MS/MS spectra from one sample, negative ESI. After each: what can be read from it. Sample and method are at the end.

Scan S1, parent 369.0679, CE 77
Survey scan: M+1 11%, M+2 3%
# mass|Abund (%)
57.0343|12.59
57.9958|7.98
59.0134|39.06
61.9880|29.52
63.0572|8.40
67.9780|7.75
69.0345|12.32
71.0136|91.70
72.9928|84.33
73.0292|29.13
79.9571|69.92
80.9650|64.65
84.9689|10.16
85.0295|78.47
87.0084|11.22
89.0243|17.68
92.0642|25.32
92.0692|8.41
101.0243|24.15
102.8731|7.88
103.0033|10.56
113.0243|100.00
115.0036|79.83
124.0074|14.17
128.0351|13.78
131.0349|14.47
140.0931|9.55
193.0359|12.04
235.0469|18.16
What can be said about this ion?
The ion is C12H17O13-. tR 1083 s.
Fragment ions: 193.0359: C6H9O7- loss of C6H8O6; 131.0349: C5H7O4-; 115.0036: C4H3O4-; 113.0243: C5H5O3-; 103.0033: C3H3O4-; 101.0243: C4H5O3-; 89.0243: C3H5O3-; 87.0084: C3H3O3-; 85.0295: C4H5O2-; 73.0292: C3H5O2-; 72.9928: C2HO3-; 71.0136: C3H3O2-; 69.0345: C4H5O-; 59.0134: C2H3O2-; 57.0343: C3H5O-

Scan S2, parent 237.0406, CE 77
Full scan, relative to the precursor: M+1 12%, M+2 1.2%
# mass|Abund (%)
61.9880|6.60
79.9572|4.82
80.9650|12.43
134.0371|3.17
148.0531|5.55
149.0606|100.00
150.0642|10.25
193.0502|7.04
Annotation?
C11H9O6-; most likely C11H10O6 as [M-H]-. No structure assigned. tR 1086 s.
Chance of each structure for C11H10O6 [M-H]-: 0.10 O=C(O)CC(=Cc1ccc(O)c(O)c1)C(=O)O (in silico); 0.90 other
Fragment ions: 193.0502: C10H9O4- loss of CO2; 149.0606: C9H9O2- loss of C2O4

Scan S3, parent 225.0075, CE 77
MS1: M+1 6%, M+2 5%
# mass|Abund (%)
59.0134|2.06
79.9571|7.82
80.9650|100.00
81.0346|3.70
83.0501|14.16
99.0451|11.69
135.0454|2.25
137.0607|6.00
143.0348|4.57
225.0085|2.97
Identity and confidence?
The ion is C6H9O7S-. tR 1086 s.
Fragment ions: 225.0085: C6H9O7S- (precursor); 143.0348: C6H7O4- loss of H2O3S; 99.0451: C5H7O2- loss of CH2O5S; 83.0501: C5H7O- loss of CH2O6S; 80.9650: HO3S- loss of C6H8O4

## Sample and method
Organism listed for the study: Mus musculus
Mass spectrometer: Thermo Q Exactive Orbitrap
Sample metadata: material: Feces; chromatography: HILIC; Merck SeQuant ZIC-pHILIC (150 x 2.1mm,5um)
Dataset: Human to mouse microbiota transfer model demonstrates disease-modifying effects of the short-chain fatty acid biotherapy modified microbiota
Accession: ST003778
